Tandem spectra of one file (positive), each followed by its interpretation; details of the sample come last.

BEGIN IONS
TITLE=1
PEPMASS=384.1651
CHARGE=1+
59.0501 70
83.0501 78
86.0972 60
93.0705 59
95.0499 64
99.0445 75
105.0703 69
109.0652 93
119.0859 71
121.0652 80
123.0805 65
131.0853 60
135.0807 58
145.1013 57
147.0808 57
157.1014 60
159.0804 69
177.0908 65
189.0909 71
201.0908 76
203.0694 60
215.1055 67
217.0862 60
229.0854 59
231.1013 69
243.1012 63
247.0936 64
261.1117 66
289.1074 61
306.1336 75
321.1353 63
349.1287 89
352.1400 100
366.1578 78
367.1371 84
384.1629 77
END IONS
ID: Ion formula C18H26NO8+; adduct and structure open. RT 5.3 min.
Assigned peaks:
  59.0501 C3H7O+
  83.0501 C5H7O+
  93.0705 C7H9+
  95.0499 C6H7O+
  99.0445 C5H7O2+
  105.0703 C8H9+
  109.0652 C7H9O+
  119.0859 C9H11+
  121.0652 C8H9O+
  131.0853 C10H11+
  135.0807 C9H11O+
  145.1013 C11H13+
  147.0808 C10H11O+
  157.1014 C12H13+
  159.0804 C11H11O+
  177.0908 C11H13O2+
  189.0909 C12H13O2+
  201.0908 C13H13O2+
  217.0862 C13H13O3+
  289.1074 C16H17O5+
  306.1336 C16H20NO5+
  321.1353 C17H21O6+
  349.1287 C18H21O7+
  352.1400 C17H22NO7+
  384.1629 precursor

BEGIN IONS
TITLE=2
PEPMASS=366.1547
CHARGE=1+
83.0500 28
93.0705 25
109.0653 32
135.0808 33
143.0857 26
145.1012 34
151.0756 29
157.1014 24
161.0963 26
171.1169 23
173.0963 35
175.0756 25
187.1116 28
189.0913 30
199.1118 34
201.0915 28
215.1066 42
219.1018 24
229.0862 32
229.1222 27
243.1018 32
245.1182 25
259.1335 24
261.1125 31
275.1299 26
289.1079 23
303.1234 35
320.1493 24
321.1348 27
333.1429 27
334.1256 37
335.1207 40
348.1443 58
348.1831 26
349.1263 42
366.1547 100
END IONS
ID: Ion formula C18H24NO7+; adduct and structure open. RT 5.3 min.
Assigned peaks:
  83.0500 C5H7O+
  93.0705 C7H9+
  109.0653 C7H9O+
  135.0808 C9H11O+
  143.0857 C11H11+
  145.1012 C11H13+
  151.0756 C9H11O2+
  157.1014 C12H13+
  161.0963 C11H13O+
  171.1169 C13H15+
  173.0963 C12H13O+
  175.0756 C11H11O2+
  187.1116 C13H15O+
  189.0913 C12H13O2+
  199.1118 C14H15O+
  201.0915 C13H13O2+
  215.1066 C14H15O2+
  219.1018 C13H15O3+
  229.0862 C14H13O3+
  229.1222 C15H17O2+
  243.1018 C15H15O3+
  245.1182 C15H17O3+
  259.1335 C16H19O3+
  261.1125 C15H17O4+
  289.1079 C16H17O5+
  303.1234 C17H19O5+
  320.1493 C17H22NO5+
  321.1348 C17H21O6+
  348.1443 C18H22NO6+
  366.1547 precursor

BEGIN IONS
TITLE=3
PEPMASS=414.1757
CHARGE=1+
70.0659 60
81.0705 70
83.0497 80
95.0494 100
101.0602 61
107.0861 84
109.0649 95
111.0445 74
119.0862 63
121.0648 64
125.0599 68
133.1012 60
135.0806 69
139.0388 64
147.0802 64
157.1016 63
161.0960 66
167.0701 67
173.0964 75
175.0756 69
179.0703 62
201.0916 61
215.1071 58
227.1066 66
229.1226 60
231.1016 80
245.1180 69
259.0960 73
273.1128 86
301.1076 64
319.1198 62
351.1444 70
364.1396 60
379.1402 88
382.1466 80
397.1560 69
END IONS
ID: Ion formula C19H28NO9+; adduct and structure open. RT 5.3 min.
Assigned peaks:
  81.0705 C6H9+
  83.0497 C5H7O+
  95.0494 C6H7O+
  101.0602 C5H9O2+
  107.0861 C8H11+
  109.0649 C7H9O+
  111.0445 C6H7O2+
  119.0862 C9H11+
  121.0648 C8H9O+
  125.0599 C7H9O2+
  135.0806 C9H11O+
  139.0388 C7H7O3+
  147.0802 C10H11O+
  157.1016 C12H13+
  161.0960 C11H13O+
  167.0701 C9H11O3+
  173.0964 C12H13O+
  175.0756 C11H11O2+
  179.0703 C10H11O3+
  201.0916 C13H13O2+
  215.1071 C14H15O2+
  227.1066 C15H15O2+
  229.1226 C15H17O2+
  231.1016 C14H15O3+
  245.1180 C15H17O3+
  273.1128 C16H17O4+
  301.1076 C17H17O5+
  319.1198 C17H19O6+
  351.1444 C18H23O7+
  364.1396 C18H22NO7+
  379.1402 C19H23O8+

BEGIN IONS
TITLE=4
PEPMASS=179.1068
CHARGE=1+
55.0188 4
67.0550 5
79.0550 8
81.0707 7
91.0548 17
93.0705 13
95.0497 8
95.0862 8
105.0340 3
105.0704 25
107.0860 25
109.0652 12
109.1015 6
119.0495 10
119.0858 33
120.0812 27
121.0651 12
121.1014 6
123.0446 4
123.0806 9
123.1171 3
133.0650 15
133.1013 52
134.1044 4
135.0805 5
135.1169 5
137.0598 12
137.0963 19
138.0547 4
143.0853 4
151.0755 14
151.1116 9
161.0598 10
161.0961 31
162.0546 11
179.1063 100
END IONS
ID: Precursor ion composition C11H15O2+; no structure assigned. RT 5.4 min.
Assigned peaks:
  55.0188 C3H3O+
  67.0550 C5H7+
  79.0550 C6H7+
  81.0707 C6H9+
  91.0548 C7H7+
  93.0705 C7H9+
  95.0497 C6H7O+
  95.0862 C7H11+
  105.0340 C7H5O+
  105.0704 C8H9+
  107.0860 C8H11+
  109.0652 C7H9O+
  109.1015 C8H13+
  119.0495 C8H7O+
  119.0858 C9H11+
  121.0651 C8H9O+
  123.0446 C7H7O2+
  123.1171 C9H15+
  133.0650 C9H9O+
  135.0805 C9H11O+
  135.1169 C10H15+
  137.0598 C8H9O2+
  137.0963 C9H13O+
  143.0853 C11H11+
  151.0755 C9H11O2+
  151.1116 C10H15O+
  161.0961 C11H13O+
  179.1063 precursor

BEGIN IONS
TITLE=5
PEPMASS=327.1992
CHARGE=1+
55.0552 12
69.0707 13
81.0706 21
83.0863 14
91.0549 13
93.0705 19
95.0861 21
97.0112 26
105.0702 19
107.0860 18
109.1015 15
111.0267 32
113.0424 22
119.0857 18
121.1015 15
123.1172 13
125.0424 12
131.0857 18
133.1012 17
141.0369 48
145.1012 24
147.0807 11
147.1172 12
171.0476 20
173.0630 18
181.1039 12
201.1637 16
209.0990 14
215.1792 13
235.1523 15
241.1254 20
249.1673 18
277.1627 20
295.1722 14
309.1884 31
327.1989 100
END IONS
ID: Ion formula C18H31O3S+; adduct and structure open. RT 5.4 min.
Assigned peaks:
  55.0552 C4H7+
  69.0707 C5H9+
  81.0706 C6H9+
  83.0863 C6H11+
  91.0549 C7H7+
  93.0705 C7H9+
  95.0861 C7H11+
  97.0112 C5H5S+
  105.0702 C8H9+
  107.0860 C8H11+
  109.1015 C8H13+
  111.0267 C6H7S+
  113.0424 C6H9S+
  119.0857 C9H11+
  123.1172 C9H15+
  125.0424 C7H9S+
  131.0857 C10H11+
  141.0369 C7H9OS+
  145.1012 C11H13+
  147.0807 C10H11O+
  147.1172 C11H15+
  171.0476 C8H11O2S+
  173.0630 C8H13O2S+
  201.1637 C15H21+
  215.1792 C16H23+
  235.1523 C15H23S+
  241.1254 C13H21O2S+
  249.1673 C16H25S+
  277.1627 C17H25OS+
  309.1884 C18H29O2S+
  327.1989 precursor

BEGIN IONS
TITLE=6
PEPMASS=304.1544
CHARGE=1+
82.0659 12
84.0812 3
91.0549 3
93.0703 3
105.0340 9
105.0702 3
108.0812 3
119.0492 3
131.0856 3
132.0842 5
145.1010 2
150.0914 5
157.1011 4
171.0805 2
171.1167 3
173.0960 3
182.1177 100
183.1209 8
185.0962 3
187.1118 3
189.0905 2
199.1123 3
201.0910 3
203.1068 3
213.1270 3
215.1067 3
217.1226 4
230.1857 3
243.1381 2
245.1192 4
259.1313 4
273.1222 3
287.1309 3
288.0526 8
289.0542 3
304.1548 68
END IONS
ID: Likely formula C17H21NO4 ([M+H]+, ion C17H22NO4+). Class: Benzene and substituted derivatives. RT 5.5 min.
Assigned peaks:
  82.0659 C5H8N+
  105.0340 C7H5O+
  150.0914 C9H12NO+
  182.1177 C10H16NO2+
  304.1548 precursor

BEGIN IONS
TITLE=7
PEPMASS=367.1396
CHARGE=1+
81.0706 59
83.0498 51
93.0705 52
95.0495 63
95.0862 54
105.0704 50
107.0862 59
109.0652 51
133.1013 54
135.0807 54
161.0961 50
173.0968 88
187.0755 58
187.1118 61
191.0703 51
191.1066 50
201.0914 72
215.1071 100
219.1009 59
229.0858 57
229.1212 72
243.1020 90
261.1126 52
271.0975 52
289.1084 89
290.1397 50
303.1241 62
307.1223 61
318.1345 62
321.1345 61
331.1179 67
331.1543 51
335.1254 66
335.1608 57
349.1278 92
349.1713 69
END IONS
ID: Likely formula C18H22O8 ([M+H]+, ion C18H23O8+). RT 5.5 min.
Assigned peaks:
  81.0706 C6H9+
  83.0498 C5H7O+
  93.0705 C7H9+
  95.0495 C6H7O+
  95.0862 C7H11+
  105.0704 C8H9+
  107.0862 C8H11+
  109.0652 C7H9O+
  135.0807 C9H11O+
  161.0961 C11H13O+
  173.0968 C12H13O+
  187.0755 C12H11O2+
  187.1118 C13H15O+
  191.0703 C11H11O3+
  191.1066 C12H15O2+
  201.0914 C13H13O2+
  215.1071 C14H15O2+
  229.0858 C14H13O3+
  243.1020 C15H15O3+
  261.1126 C15H17O4+
  271.0975 C16H15O4+
  289.1084 C16H17O5+
  303.1241 C17H19O5+
  321.1345 C17H21O6+
  331.1179 C18H19O6+
  349.1278 C18H21O7+

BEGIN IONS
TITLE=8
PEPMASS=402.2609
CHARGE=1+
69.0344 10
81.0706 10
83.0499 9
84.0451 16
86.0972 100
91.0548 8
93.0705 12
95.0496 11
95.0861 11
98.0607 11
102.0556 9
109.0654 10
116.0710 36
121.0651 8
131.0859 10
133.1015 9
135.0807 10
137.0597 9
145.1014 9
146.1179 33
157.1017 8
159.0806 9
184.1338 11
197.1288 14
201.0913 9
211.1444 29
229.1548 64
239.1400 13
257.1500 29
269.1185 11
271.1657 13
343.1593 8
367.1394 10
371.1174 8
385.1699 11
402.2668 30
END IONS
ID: Likely formula C19H35N3O6 ([M+H]+, ion C19H36N3O6+). Class: Polypeptides. RT 5.5 min.
Assigned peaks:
  69.0344 C4H5O+
  81.0706 C6H9+
  83.0499 C5H7O+
  84.0451 C4H6NO+
  86.0972 C5H12N+
  91.0548 C7H7+
  93.0705 C7H9+
  95.0496 C6H7O+
  95.0861 C7H11+
  98.0607 C5H8NO+
  102.0556 C4H8NO2+
  109.0654 C7H9O+
  116.0710 C5H10NO2+
  121.0651 C8H9O+
  131.0859 C10H11+
  135.0807 C9H11O+
  137.0597 C8H9O2+
  145.1014 C11H13+
  146.1179 C7H16NO2+
  157.1017 C12H13+
  159.0806 C11H11O+
  184.1338 C10H18NO2+
  197.1288 C10H17N2O2+
  201.0913 C13H13O2+
  211.1444 C11H19N2O2+
  229.1548 C11H21N2O3+
  239.1400 C12H19N2O3+
  257.1500 C12H21N2O4+
  271.1657 C13H23N2O4+

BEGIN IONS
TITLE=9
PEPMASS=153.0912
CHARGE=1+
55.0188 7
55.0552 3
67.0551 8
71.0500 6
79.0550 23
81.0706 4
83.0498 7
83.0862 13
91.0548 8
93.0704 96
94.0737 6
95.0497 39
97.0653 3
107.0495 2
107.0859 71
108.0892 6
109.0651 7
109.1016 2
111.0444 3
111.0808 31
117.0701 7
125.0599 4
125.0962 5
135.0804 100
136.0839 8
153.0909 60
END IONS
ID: Ion formula C9H13O2+; adduct and structure open. RT 5.5 min.
Assigned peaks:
  55.0188 C3H3O+
  67.0551 C5H7+
  71.0500 C4H7O+
  79.0550 C6H7+
  83.0498 C5H7O+
  83.0862 C6H11+
  91.0548 C7H7+
  93.0704 C7H9+
  95.0497 C6H7O+
  107.0859 C8H11+
  109.0651 C7H9O+
  111.0808 C7H11O+
  117.0701 C9H9+
  125.0599 C7H9O2+
  125.0962 C8H13O+
  135.0804 C9H11O+
  153.0909 precursor

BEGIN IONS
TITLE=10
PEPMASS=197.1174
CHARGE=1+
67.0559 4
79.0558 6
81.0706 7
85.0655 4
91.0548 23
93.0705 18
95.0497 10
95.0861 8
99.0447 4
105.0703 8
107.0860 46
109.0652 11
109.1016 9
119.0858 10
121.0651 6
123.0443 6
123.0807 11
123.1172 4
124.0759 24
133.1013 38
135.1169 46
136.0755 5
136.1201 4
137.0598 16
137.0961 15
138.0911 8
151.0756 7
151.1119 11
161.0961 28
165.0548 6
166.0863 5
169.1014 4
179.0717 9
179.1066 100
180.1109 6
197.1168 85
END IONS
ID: Formula C11H16O3, ion [M+H]+. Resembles Loliolide (CC1(C)CC(O)CC2(C)OC(=O)C=C12) but not peak for peak; possibly an isomer. Belongs to Organoheterocyclic compounds / Benzofurans. RT 5.5 min.
Assigned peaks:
  81.0706 C6H9+
  91.0548 C7H7+
  93.0705 C7H9+
  95.0497 C6H7O+
  95.0861 C7H11+
  99.0447 C5H7O2+
  105.0703 C8H9+
  107.0860 C8H11+
  109.0652 C7H9O+
  109.1016 C8H13+
  119.0858 C9H11+
  121.0651 C8H9O+
  123.0443 C7H7O2+
  123.1172 C9H15+
  135.1169 C10H15+
  137.0598 C8H9O2+
  137.0961 C9H13O+
  151.0756 C9H11O2+
  151.1119 C10H15O+
  161.0961 C11H13O+
  179.1066 C11H15O2+
  197.1168 precursor

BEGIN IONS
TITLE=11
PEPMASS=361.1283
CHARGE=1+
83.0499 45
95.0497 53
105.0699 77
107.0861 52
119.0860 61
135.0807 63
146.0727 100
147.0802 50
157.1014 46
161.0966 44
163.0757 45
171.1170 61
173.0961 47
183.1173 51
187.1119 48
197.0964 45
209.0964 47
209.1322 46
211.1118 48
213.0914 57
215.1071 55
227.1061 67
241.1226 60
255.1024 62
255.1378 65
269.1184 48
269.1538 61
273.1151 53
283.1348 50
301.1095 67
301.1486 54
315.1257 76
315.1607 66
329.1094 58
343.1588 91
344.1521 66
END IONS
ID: Ion formula C19H21O7+; adduct and structure open. RT 5.5 min.
Assigned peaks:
  83.0499 C5H7O+
  95.0497 C6H7O+
  105.0699 C8H9+
  107.0861 C8H11+
  119.0860 C9H11+
  135.0807 C9H11O+
  146.0727 C10H10O+•
  147.0802 C10H11O+
  157.1014 C12H13+
  161.0966 C11H13O+
  163.0757 C10H11O2+
  171.1170 C13H15+
  173.0961 C12H13O+
  183.1173 C14H15+
  187.1119 C13H15O+
  197.0964 C14H13O+
  209.0964 C15H13O+
  209.1322 C16H17+
  211.1118 C15H15O+
  213.0914 C14H13O2+
  215.1071 C14H15O2+
  241.1226 C16H17O2+
  255.1024 C16H15O3+
  255.1378 C17H19O2+
  269.1184 C17H17O3+
  283.1348 C18H19O3+

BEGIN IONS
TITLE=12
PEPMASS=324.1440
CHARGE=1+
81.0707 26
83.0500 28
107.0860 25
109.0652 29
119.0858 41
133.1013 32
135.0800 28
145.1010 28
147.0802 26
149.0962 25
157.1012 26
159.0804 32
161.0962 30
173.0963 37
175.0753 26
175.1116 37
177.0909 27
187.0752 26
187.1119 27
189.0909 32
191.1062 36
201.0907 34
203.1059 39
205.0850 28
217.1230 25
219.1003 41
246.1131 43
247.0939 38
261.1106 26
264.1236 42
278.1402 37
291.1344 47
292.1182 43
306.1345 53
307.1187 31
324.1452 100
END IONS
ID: Ion formula C16H22NO6+; adduct and structure open. RT 5.5 min.
Assigned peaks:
  81.0707 C6H9+
  83.0500 C5H7O+
  107.0860 C8H11+
  109.0652 C7H9O+
  119.0858 C9H11+
  135.0800 C9H11O+
  145.1010 C11H13+
  147.0802 C10H11O+
  149.0962 C10H13O+
  157.1012 C12H13+
  159.0804 C11H11O+
  161.0962 C11H13O+
  173.0963 C12H13O+
  175.0753 C11H11O2+
  175.1116 C12H15O+
  177.0909 C11H13O2+
  187.0752 C12H11O2+
  187.1119 C13H15O+
  189.0909 C12H13O2+
  201.0907 C13H13O2+
  217.1230 C14H17O2+
  246.1131 C14H16NO3+
  264.1236 C14H18NO4+
  278.1402 C15H20NO4+
  292.1182 C15H18NO5+
  306.1345 C16H20NO5+
  307.1187 C16H19O6+
  324.1452 precursor

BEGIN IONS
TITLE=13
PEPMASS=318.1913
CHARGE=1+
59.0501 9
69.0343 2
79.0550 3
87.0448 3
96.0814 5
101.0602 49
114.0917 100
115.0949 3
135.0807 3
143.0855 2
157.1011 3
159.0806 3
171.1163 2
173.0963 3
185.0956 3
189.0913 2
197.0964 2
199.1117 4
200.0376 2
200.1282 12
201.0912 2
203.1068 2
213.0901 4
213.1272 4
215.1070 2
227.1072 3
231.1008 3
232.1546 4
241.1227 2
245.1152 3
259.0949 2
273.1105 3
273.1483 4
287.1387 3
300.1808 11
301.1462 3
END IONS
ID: Likely formula C15H27NO6 ([M+H]+, ion C15H28NO6+). Class: Fatty Acyls. RT 5.6 min.
Assigned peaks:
  59.0501 C3H7O+
  96.0814 C6H10N+
  101.0602 C5H9O2+
  114.0917 C6H12NO+
  200.1282 C10H18NO3+
  300.1808 C15H26NO5+

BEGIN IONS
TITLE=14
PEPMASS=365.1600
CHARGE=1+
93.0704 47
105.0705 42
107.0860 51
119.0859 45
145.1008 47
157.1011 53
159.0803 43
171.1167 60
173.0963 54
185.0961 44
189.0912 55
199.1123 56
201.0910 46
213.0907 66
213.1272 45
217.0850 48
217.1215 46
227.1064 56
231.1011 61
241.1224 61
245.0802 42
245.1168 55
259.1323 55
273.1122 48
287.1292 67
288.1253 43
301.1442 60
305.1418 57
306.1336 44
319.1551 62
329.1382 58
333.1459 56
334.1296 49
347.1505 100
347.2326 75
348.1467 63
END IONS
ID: Likely formula C19H24O7 ([M+H]+, ion C19H25O7+). RT 5.7 min.
Assigned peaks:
  93.0704 C7H9+
  105.0705 C8H9+
  107.0860 C8H11+
  119.0859 C9H11+
  145.1008 C11H13+
  157.1011 C12H13+
  159.0803 C11H11O+
  171.1167 C13H15+
  173.0963 C12H13O+
  185.0961 C13H13O+
  189.0912 C12H13O2+
  199.1123 C14H15O+
  201.0910 C13H13O2+
  213.0907 C14H13O2+
  213.1272 C15H17O+
  227.1064 C15H15O2+
  241.1224 C16H17O2+
  273.1122 C16H17O4+
  287.1292 C17H19O4+
  301.1442 C18H21O4+
  319.1551 C18H23O5+
  329.1382 C19H21O5+
  347.1505 C19H23O6+

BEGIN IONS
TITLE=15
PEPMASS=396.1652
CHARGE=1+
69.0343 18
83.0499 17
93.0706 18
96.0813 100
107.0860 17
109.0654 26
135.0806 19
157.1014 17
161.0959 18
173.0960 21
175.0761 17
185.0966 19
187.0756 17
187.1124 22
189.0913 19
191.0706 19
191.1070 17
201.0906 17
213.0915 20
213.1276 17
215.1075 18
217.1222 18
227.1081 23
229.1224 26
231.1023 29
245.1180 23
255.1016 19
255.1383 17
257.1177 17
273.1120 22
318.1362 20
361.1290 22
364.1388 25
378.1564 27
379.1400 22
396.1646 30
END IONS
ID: Ion formula C19H26NO8+; adduct and structure open. RT 5.7 min.
Assigned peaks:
  69.0343 C4H5O+
  83.0499 C5H7O+
  93.0706 C7H9+
  107.0860 C8H11+
  109.0654 C7H9O+
  135.0806 C9H11O+
  157.1014 C12H13+
  161.0959 C11H13O+
  173.0960 C12H13O+
  175.0761 C11H11O2+
  185.0966 C13H13O+
  187.0756 C12H11O2+
  187.1124 C13H15O+
  189.0913 C12H13O2+
  191.0706 C11H11O3+
  191.1070 C12H15O2+
  213.0915 C14H13O2+
  213.1276 C15H17O+
  215.1075 C14H15O2+
  217.1222 C14H17O2+
  227.1081 C15H15O2+
  229.1224 C15H17O2+
  231.1023 C14H15O3+
  245.1180 C15H17O3+
  255.1016 C16H15O3+
  255.1383 C17H19O2+
  257.1177 C16H17O3+
  273.1120 C16H17O4+
  361.1290 C19H21O7+
  364.1388 C18H22NO7+
  378.1564 C19H24NO7+
  379.1400 C19H23O8+
  396.1646 precursor

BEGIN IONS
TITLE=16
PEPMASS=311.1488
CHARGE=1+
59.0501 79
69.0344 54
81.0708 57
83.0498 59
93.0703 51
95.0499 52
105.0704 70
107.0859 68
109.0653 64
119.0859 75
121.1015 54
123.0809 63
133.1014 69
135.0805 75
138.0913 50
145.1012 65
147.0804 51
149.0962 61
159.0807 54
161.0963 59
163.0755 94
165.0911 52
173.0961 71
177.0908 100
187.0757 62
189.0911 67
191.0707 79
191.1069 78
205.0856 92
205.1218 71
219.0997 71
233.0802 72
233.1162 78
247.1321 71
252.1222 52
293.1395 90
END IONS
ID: Likely formula C16H22O6 ([M+H]+, ion C16H23O6+). RT 5.8 min.
Assigned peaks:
  59.0501 C3H7O+
  69.0344 C4H5O+
  81.0708 C6H9+
  83.0498 C5H7O+
  93.0703 C7H9+
  95.0499 C6H7O+
  105.0704 C8H9+
  107.0859 C8H11+
  109.0653 C7H9O+
  119.0859 C9H11+
  135.0805 C9H11O+
  145.1012 C11H13+
  147.0804 C10H11O+
  149.0962 C10H13O+
  159.0807 C11H11O+
  161.0963 C11H13O+
  163.0755 C10H11O2+
  165.0911 C10H13O2+
  173.0961 C12H13O+
  177.0908 C11H13O2+
  189.0911 C12H13O2+
  191.0707 C11H11O3+
  191.1069 C12H15O2+
  293.1395 C16H21O5+

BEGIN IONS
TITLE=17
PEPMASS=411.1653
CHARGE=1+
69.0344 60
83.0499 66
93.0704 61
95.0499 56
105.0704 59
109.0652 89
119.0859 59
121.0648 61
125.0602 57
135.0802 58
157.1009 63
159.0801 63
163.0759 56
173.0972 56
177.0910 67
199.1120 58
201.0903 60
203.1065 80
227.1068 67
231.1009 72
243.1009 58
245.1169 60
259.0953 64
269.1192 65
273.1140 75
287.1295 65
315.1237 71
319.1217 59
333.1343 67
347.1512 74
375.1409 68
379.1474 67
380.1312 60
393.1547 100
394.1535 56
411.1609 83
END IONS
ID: Likely formula C20H26O9 ([M+H]+, ion C20H27O9+). RT 5.8 min.
Assigned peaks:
  69.0344 C4H5O+
  83.0499 C5H7O+
  93.0704 C7H9+
  95.0499 C6H7O+
  105.0704 C8H9+
  109.0652 C7H9O+
  119.0859 C9H11+
  121.0648 C8H9O+
  125.0602 C7H9O2+
  135.0802 C9H11O+
  157.1009 C12H13+
  159.0801 C11H11O+
  163.0759 C10H11O2+
  173.0972 C12H13O+
  177.0910 C11H13O2+
  199.1120 C14H15O+
  203.1065 C13H15O2+
  227.1068 C15H15O2+
  269.1192 C17H17O3+
  273.1140 C16H17O4+
  287.1295 C17H19O4+
  315.1237 C18H19O5+
  333.1343 C18H21O6+
  347.1512 C19H23O6+
  393.1547 C20H25O8+

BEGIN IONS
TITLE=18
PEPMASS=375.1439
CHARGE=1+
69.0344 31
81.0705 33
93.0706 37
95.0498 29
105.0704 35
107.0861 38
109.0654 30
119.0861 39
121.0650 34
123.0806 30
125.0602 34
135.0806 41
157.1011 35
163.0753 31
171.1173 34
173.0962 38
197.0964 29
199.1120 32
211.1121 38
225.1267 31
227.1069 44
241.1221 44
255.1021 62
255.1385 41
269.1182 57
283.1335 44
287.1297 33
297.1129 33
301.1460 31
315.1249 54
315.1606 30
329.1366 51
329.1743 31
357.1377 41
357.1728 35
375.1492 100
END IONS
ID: Ion formula C20H23O7+; adduct and structure open. RT 5.8 min.
Assigned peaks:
  69.0344 C4H5O+
  81.0705 C6H9+
  93.0706 C7H9+
  95.0498 C6H7O+
  105.0704 C8H9+
  107.0861 C8H11+
  109.0654 C7H9O+
  119.0861 C9H11+
  121.0650 C8H9O+
  125.0602 C7H9O2+
  135.0806 C9H11O+
  157.1011 C12H13+
  163.0753 C10H11O2+
  171.1173 C13H15+
  173.0962 C12H13O+
  197.0964 C14H13O+
  199.1120 C14H15O+
  211.1121 C15H15O+
  227.1069 C15H15O2+
  241.1221 C16H17O2+
  255.1021 C16H15O3+
  255.1385 C17H19O2+
  269.1182 C17H17O3+
  283.1335 C18H19O3+
  287.1297 C17H19O4+
  297.1129 C18H17O4+
  315.1249 C18H19O5+
  375.1492 precursor

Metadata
Listed for the study as a whole: Synechococcus, environmental samples
MS platform: Q Exactive
Method: Pos mode, MS2
Study: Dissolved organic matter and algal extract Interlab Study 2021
Tags: Marine water, Phytoplankton
